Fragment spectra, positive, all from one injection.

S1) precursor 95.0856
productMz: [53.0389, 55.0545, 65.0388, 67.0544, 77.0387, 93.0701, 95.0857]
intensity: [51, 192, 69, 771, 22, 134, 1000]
label: ["C4H5+ (loss of C3H6)", "C4H7+ (loss of C3H4)", "C5H5+ (loss of C2H6)", "C5H7+ (loss of C2H4)", null, null, "precursor"]
Identity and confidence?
Composition C7H11+; not identified further. Retention 9.4 min.

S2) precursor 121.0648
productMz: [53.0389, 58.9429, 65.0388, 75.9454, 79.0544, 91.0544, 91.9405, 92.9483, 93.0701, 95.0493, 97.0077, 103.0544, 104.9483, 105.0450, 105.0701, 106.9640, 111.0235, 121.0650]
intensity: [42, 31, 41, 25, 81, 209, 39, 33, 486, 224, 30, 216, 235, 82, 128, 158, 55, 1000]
label: ["C4H5+ (loss of C4H4O)", null, "C5H5+ (loss of C3H4O)", null, "C6H7+ (loss of C2H2O)", "C7H7+ (loss of CH2O)", null, null, "C7H9+ (loss of CO)", "C6H7O+ (loss of C2H2)", null, "C8H7+ (loss of H2O)", null, null, null, null, null, "precursor"]
Best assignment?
Composition C8H9O+; not identified further. Retention 9.5 min.

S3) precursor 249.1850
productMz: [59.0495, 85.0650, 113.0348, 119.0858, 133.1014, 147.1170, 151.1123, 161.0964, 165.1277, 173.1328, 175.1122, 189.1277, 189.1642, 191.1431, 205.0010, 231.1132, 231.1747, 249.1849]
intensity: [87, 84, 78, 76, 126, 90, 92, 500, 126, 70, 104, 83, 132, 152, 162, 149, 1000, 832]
label: ["C3H7O+", "C5H9O+", null, "C9H11+", "C10H13+", "C11H15+", "C10H15O+ (loss of C6H10O)", "C11H13O+ (loss of C5H12O)", "C11H17O+ (loss of C5H8O)", "C13H17+ (loss of C3H8O2)", "C12H15O+ (loss of C4H10O)", "C13H17O+ (loss of C3H8O)", "C14H21+ (loss of C2H4O2)", "C13H19O+ (loss of C3H6O)", null, null, "C16H23O+ (loss of H2O)", "precursor"]
Identity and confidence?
Likely formula C16H24O2 ([M+H]+, ion C16H25O2+). Retention 9.6 min.

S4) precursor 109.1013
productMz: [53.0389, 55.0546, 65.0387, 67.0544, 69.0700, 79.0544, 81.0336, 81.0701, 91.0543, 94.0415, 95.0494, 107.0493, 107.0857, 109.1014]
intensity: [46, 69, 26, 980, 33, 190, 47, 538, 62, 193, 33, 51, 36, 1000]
label: ["C4H5+ (loss of C4H8)", "C4H7+ (loss of C4H6)", null, "C5H7+ (loss of C3H6)", null, "C6H7+ (loss of C2H6)", null, "C6H9+ (loss of C2H4)", null, null, null, null, null, "precursor"]
Best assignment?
Composition C8H13+; not identified further. Retention 9.6 min.

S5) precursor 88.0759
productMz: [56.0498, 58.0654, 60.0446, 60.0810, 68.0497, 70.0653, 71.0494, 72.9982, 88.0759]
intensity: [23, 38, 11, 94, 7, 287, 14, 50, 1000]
label: ["C3H6N+ (loss of CH4O)", "C3H8N+ (loss of CH2O)", null, "C3H10N+ (loss of CO)", null, "C4H8N+ (loss of H2O)", "C4H7O+ (loss of NH3)", null, "precursor"]
Which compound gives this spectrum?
Likely formula C4H9NO ([M+H]+, ion C4H10NO+). Retention 9.6 min.
Structure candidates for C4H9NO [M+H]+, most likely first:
  2-methylazetidin-2-ol, CC1(O)CCN1 0.04
  3-aminobut-3-en-2-ol, C=C(N)C(C)O 0.04
  1-imino-2-methylpropan-2-ol, CC(C)(O)C=N 0.03
  not listed 0.89

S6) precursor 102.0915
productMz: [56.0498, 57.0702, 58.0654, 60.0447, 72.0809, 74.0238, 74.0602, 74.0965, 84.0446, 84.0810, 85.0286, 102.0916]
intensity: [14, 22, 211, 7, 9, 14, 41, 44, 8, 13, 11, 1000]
label: ["C3H6N+ (loss of C2H6O)", "C4H9+ (loss of CH3NO)", "C3H8N+ (loss of C2H4O)", null, "C4H10N+ (loss of CH2O)", null, "C3H8NO+ (loss of C2H4)", "C4H12N+ (loss of CO)", null, "C5H10N+ (loss of H2O)", null, "precursor"]
Identity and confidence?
Composition C5H12NO+; not identified further. Retention 9.6 min.

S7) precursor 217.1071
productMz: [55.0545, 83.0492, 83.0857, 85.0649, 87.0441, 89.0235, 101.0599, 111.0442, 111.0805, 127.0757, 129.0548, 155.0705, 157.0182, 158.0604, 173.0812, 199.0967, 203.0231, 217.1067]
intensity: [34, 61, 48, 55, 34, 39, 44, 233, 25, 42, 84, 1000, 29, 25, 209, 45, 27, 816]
label: [null, "C5H7O+", "C6H11+", "C5H9O+", null, null, "C5H9O2+", "C6H7O2+", null, "C7H11O2+ (loss of C3H6O3)", "C6H9O3+ (loss of C4H8O2)", "C8H11O3+ (loss of C2H6O2)", null, null, "C8H13O4+ (loss of C2H4O)", "C10H15O4+ (loss of H2O)", null, "precursor"]
What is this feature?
Composition C10H17O5+; not identified further. Retention 9.7 min.

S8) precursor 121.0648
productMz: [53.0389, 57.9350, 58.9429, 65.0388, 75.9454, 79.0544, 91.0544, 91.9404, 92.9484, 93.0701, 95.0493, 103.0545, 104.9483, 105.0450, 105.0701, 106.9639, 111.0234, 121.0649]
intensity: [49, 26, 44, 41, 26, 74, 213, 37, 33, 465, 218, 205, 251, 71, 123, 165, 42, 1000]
label: ["C4H5+ (loss of C4H4O)", null, null, "C5H5+ (loss of C3H4O)", null, "C6H7+ (loss of C2H2O)", "C7H7+ (loss of CH2O)", null, null, "C7H9+ (loss of CO)", "C6H7O+ (loss of C2H2)", "C8H7+ (loss of H2O)", null, null, null, null, null, "precursor"]
Which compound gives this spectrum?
Composition C8H9O+; not identified further. Retention 9.7 min.

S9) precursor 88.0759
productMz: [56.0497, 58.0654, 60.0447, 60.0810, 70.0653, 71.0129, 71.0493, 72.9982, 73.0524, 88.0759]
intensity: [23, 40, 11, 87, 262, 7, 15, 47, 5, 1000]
label: ["C3H6N+ (loss of CH4O)", "C3H8N+ (loss of CH2O)", "C2H6NO+ (loss of C2H4)", "C3H10N+ (loss of CO)", "C4H8N+ (loss of H2O)", null, "C4H7O+ (loss of NH3)", null, null, "precursor"]
What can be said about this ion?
Composition C4H10NO+; not identified further. Retention 9.8 min.

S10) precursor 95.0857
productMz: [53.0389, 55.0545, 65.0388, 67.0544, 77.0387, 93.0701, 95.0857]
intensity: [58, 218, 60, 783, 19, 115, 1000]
label: ["C4H5+ (loss of C3H6)", "C4H7+ (loss of C3H4)", "C5H5+ (loss of C2H6)", "C5H7+ (loss of C2H4)", null, null, "precursor"]
What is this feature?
Composition C7H11+; not identified further. Retention 9.8 min.

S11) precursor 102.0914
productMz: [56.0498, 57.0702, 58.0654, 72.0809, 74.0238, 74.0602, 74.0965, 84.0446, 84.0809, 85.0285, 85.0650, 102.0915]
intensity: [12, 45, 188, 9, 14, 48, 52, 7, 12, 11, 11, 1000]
label: ["C3H6N+ (loss of C2H6O)", "C4H9+ (loss of CH3NO)", "C3H8N+ (loss of C2H4O)", "C4H10N+ (loss of CH2O)", null, "C3H8NO+ (loss of C2H4)", "C4H12N+ (loss of CO)", null, "C5H10N+ (loss of H2O)", null, "C5H9O+ (loss of NH3)", "precursor"]
What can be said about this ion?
Composition C5H12NO+; not identified further. Retention 9.8 min.

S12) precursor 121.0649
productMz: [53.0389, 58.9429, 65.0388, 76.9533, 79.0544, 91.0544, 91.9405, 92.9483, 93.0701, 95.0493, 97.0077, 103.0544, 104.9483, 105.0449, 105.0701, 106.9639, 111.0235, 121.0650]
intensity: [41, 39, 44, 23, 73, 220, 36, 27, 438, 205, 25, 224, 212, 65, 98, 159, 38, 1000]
label: ["C4H5+ (loss of C4H4O)", null, "C5H5+ (loss of C3H4O)", null, "C6H7+ (loss of C2H2O)", "C7H7+ (loss of CH2O)", null, null, "C7H9+ (loss of CO)", "C6H7O+ (loss of C2H2)", null, "C8H7+ (loss of H2O)", null, null, null, null, null, "precursor"]
What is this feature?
Composition C8H9O+; not identified further. Retention 9.9 min.

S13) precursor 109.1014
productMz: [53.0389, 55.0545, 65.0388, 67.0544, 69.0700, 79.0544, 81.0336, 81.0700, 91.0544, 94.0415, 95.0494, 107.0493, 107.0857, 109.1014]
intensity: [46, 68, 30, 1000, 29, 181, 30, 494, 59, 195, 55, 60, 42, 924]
label: ["C4H5+ (loss of C4H8)", "C4H7+ (loss of C4H6)", null, "C5H7+ (loss of C3H6)", null, "C6H7+ (loss of C2H6)", null, "C6H9+ (loss of C2H4)", null, null, null, null, null, "precursor"]
What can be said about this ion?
Composition C8H13+; not identified further. Retention 9.9 min.

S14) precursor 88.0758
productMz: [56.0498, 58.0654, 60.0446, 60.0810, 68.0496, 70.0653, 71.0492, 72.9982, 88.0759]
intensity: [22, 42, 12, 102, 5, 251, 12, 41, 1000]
label: ["C3H6N+ (loss of CH4O)", "C3H8N+ (loss of CH2O)", "C2H6NO+ (loss of C2H4)", "C3H10N+ (loss of CO)", null, "C4H8N+ (loss of H2O)", "C4H7O+ (loss of NH3)", null, "precursor"]
Annotation?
Likely formula C4H9NO ([M+H]+, ion C4H10NO+). Retention 10.0 min.
Structure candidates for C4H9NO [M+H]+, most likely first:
  2-methylazetidin-2-ol, CC1(O)CCN1 0.04
  3-aminobut-3-en-2-ol, C=C(N)C(C)O 0.04
  1-imino-2-methylpropan-2-ol, CC(C)(O)C=N 0.03
  not listed 0.89

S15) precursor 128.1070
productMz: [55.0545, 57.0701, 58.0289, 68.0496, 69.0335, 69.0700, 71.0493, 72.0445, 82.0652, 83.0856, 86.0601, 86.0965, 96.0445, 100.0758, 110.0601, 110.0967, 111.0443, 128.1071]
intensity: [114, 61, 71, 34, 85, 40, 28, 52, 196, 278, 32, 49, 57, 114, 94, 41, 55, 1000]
label: ["C4H7+ (loss of C3H7NO)", "C4H9+ (loss of C3H5NO)", "C2H4NO+ (loss of C5H10)", "C4H6N+ (loss of C3H8O)", "C4H5O+ (loss of C3H9N)", "C5H9+ (loss of C2H5NO)", "C4H7O+ (loss of C3H7N)", "C3H6NO+ (loss of C4H8)", "C5H8N+ (loss of C2H6O)", "C6H11+ (loss of CH3NO)", "C4H8NO+ (loss of C3H6)", "C5H12N+ (loss of C2H2O)", null, "C5H10NO+ (loss of C2H4)", null, "C7H12N+ (loss of H2O)", null, "precursor"]
What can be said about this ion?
Composition C7H14NO+; not identified further. Retention 10.0 min.
Structure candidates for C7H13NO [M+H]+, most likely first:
  N-Cyclohexylformamide, O=CNC1CCCCC1 0.21
  not listed 0.79

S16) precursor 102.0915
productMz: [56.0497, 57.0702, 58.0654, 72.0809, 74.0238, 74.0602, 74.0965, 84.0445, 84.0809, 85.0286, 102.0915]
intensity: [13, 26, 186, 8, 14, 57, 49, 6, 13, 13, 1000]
label: ["C3H6N+ (loss of C2H6O)", "C4H9+ (loss of CH3NO)", "C3H8N+ (loss of C2H4O)", "C4H10N+ (loss of CH2O)", null, "C3H8NO+ (loss of C2H4)", "C4H12N+ (loss of CO)", null, "C5H10N+ (loss of H2O)", null, "precursor"]
Annotation?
Composition C5H12NO+; not identified further. Retention 10.0 min.

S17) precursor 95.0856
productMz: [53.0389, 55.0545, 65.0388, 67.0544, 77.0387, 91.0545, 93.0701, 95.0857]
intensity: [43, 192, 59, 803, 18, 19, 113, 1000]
label: ["C4H5+ (loss of C3H6)", "C4H7+ (loss of C3H4)", "C5H5+ (loss of C2H6)", "C5H7+ (loss of C2H4)", null, null, null, "precursor"]
What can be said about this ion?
Composition C7H11+; not identified further. Retention 10.1 min.

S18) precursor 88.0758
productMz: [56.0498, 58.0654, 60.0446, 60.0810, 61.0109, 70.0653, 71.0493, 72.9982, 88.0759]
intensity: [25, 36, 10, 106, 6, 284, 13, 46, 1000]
label: ["C3H6N+ (loss of CH4O)", "C3H8N+ (loss of CH2O)", null, "C3H10N+ (loss of CO)", null, "C4H8N+ (loss of H2O)", "C4H7O+ (loss of NH3)", null, "precursor"]
What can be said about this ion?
Likely formula C4H9NO ([M+H]+, ion C4H10NO+). Retention 10.1 min.
Structure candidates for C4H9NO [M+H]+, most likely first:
  2-methylazetidin-2-ol, CC1(O)CCN1 0.04
  3-aminobut-3-en-2-ol, C=C(N)C(C)O 0.04
  1-imino-2-methylpropan-2-ol, CC(C)(O)C=N 0.03
  not listed 0.89

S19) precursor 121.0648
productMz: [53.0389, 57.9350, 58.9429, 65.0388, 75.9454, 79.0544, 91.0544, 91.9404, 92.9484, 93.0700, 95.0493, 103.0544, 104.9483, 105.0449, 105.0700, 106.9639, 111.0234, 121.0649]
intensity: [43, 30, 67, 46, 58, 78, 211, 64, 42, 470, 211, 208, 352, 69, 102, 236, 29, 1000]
label: ["C4H5+ (loss of C4H4O)", null, null, "C5H5+ (loss of C3H4O)", null, "C6H7+ (loss of C2H2O)", "C7H7+ (loss of CH2O)", null, null, "C7H9+ (loss of CO)", "C6H7O+ (loss of C2H2)", "C8H7+ (loss of H2O)", null, null, null, null, null, "precursor"]
What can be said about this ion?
Composition C8H9O+; not identified further. Retention 10.2 min.

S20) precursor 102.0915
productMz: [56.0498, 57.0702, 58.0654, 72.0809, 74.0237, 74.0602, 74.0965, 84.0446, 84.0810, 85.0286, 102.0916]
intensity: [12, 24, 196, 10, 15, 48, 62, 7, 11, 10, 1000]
label: ["C3H6N+ (loss of C2H6O)", "C4H9+ (loss of CH3NO)", "C3H8N+ (loss of C2H4O)", "C4H10N+ (loss of CH2O)", null, "C3H8NO+ (loss of C2H4)", "C4H12N+ (loss of CO)", null, "C5H10N+ (loss of H2O)", null, "precursor"]
Which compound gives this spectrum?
Composition C5H12NO+; not identified further. Retention 10.2 min.

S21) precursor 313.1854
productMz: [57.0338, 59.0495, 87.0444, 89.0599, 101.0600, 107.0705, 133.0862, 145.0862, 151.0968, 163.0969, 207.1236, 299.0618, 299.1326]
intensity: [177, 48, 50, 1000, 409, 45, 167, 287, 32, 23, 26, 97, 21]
label: ["C3H5O+", "C3H7O+", "C4H7O2+", "C4H9O2+", "C5H9O2+", "C4H11O3+", "C6H13O3+", "C7H13O3+", null, null, null, null, null]
What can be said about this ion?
Likely formula C13H28O8 ([M+H]+, ion C13H29O8+). Class: Glycerolipids. Retention 10.2 min.
Structure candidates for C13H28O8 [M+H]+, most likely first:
  OCCOCCOCCOCC(O)COCCOCCO (in silico) 0.13
  OCCOCCOCCOCC(CO)OCCOCCO 0.08
  OCCOCCOCC(COCCO)OCCOCCO 0.04
  pentaerythritol ethoxylate (3/4 EO/OH), OCCOCC(COCCO)(COCCO)COCCO 0.03
  not listed 0.72

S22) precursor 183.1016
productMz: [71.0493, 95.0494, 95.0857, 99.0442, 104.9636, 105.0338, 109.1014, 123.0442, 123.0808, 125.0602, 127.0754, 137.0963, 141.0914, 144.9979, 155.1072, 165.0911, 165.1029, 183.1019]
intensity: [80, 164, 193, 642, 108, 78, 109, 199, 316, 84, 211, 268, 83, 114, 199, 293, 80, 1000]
label: ["C4H7O+", "C6H7O+ (loss of C4H8O2)", "C7H11+ (loss of C3H4O3)", "C5H7O2+ (loss of C5H8O)", null, "C7H5O+ (loss of C3H10O2)", "C8H13+ (loss of C2H2O3)", "C7H7O2+ (loss of C3H8O)", "C8H11O+ (loss of C2H4O2)", "C7H9O2+ (loss of C3H6O)", "C7H11O2+ (loss of C3H4O)", "C9H13O+ (loss of CH2O2)", "C8H13O2+ (loss of C2H2O)", null, "C9H15O2+ (loss of CO)", "C10H13O2+ (loss of H2O)", null, "precursor"]
Best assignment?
Likely formula C10H14O3 ([M+H]+, ion C10H15O3+). Retention 10.3 min.

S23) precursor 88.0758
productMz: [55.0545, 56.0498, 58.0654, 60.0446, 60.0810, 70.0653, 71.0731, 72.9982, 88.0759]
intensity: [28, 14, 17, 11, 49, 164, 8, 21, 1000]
label: [null, "C3H6N+ (loss of CH4O)", "C3H8N+ (loss of CH2O)", "C2H6NO+ (loss of C2H4)", "C3H10N+ (loss of CO)", "C4H8N+ (loss of H2O)", null, null, "precursor"]
What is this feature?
Likely formula C4H9NO ([M+H]+, ion C4H10NO+). Retention 10.3 min.
Structure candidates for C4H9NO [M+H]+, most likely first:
  Isobutyramide, CC(C)C(N)=O 0.22
  1-hydroxy-2,2-dimethylaziridine, CC1(C)CN1O 0.10
  butanal oxime, CCCC=NO 0.09
  1-imino-2-methylpropan-2-ol, CC(C)(O)C=N 0.08
  2-(1-Aziridinyl)ethanol, OCCN1CC1 0.04
  not listed 0.47

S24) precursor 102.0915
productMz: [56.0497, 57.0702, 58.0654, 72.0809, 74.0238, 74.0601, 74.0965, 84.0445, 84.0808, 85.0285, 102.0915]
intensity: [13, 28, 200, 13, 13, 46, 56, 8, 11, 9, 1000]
label: ["C3H6N+ (loss of C2H6O)", "C4H9+ (loss of CH3NO)", "C3H8N+ (loss of C2H4O)", "C4H10N+ (loss of CH2O)", null, "C3H8NO+ (loss of C2H4)", "C4H12N+ (loss of CO)", null, "C5H10N+ (loss of H2O)", null, "precursor"]
What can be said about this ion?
Composition C5H12NO+; not identified further. Retention 10.4 min.

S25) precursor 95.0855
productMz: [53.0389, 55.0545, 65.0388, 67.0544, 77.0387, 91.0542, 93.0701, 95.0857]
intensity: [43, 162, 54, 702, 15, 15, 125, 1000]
label: ["C4H5+ (loss of C3H6)", "C4H7+ (loss of C3H4)", "C5H5+ (loss of C2H6)", "C5H7+ (loss of C2H4)", null, null, null, "precursor"]
Which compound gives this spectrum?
Composition C7H11+; not identified further. Retention 10.5 min.

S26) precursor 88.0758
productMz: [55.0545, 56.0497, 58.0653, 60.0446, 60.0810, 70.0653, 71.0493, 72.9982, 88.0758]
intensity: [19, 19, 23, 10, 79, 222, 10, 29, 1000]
label: [null, "C3H6N+ (loss of CH4O)", "C3H8N+ (loss of CH2O)", "C2H6NO+ (loss of C2H4)", "C3H10N+ (loss of CO)", "C4H8N+ (loss of H2O)", "C4H7O+ (loss of NH3)", null, "precursor"]
What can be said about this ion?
Likely formula C4H9NO ([M+H]+, ion C4H10NO+). Retention 10.5 min.
Structure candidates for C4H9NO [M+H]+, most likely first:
  2-methylazetidin-2-ol, CC1(O)CCN1 0.04
  3-aminobut-3-en-2-ol, C=C(N)C(C)O 0.04
  1-imino-2-methylpropan-2-ol, CC(C)(O)C=N 0.03
  not listed 0.89

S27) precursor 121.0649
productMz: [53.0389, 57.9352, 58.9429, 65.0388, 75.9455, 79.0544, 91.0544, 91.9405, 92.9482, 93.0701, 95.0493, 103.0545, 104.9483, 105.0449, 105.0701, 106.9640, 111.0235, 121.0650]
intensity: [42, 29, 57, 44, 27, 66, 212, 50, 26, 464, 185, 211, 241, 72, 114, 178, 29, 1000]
label: ["C4H5+ (loss of C4H4O)", null, null, "C5H5+ (loss of C3H4O)", null, "C6H7+ (loss of C2H2O)", "C7H7+ (loss of CH2O)", null, null, "C7H9+ (loss of CO)", "C6H7O+ (loss of C2H2)", "C8H7+ (loss of H2O)", null, null, null, null, null, "precursor"]
What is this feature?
Composition C8H9O+; not identified further. Retention 10.6 min.

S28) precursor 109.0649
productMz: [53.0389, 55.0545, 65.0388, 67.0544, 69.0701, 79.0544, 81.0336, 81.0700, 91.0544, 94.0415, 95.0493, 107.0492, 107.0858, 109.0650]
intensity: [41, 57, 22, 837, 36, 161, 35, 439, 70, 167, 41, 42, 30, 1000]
label: ["C4H5+ (loss of C3H4O)", "C4H7+ (loss of C3H2O)", null, "C5H7+ (loss of C2H2O)", null, "C6H7+ (loss of CH2O)", "C5H5O+ (loss of C2H4)", "C6H9+ (loss of CO)", "C7H7+ (loss of H2O)", "C6H6O+•", "C6H7O+ (loss of CH2)", null, null, "precursor"]
What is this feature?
Composition C7H9O+; not identified further. Retention 10.6 min.

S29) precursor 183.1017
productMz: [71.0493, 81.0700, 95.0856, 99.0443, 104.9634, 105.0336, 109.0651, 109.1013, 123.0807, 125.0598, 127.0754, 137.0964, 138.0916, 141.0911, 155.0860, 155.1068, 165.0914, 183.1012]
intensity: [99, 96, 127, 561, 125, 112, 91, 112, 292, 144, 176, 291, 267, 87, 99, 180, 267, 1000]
label: ["C4H7O+", "C6H9+", "C7H11+ (loss of C3H4O3)", "C5H7O2+ (loss of C5H8O)", null, "C7H5O+ (loss of C3H10O2)", "C7H9O+ (loss of C3H6O2)", "C8H13+ (loss of C2H2O3)", "C8H11O+ (loss of C2H4O2)", "C7H9O2+ (loss of C3H6O)", "C7H11O2+ (loss of C3H4O)", "C9H13O+ (loss of CH2O2)", null, "C8H13O2+ (loss of C2H2O)", null, "C9H15O2+ (loss of CO)", "C10H13O2+ (loss of H2O)", "precursor"]
What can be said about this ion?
Composition C10H15O3+; not identified further. Retention 10.6 min.

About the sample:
Instrument: Q Exactive HF
Run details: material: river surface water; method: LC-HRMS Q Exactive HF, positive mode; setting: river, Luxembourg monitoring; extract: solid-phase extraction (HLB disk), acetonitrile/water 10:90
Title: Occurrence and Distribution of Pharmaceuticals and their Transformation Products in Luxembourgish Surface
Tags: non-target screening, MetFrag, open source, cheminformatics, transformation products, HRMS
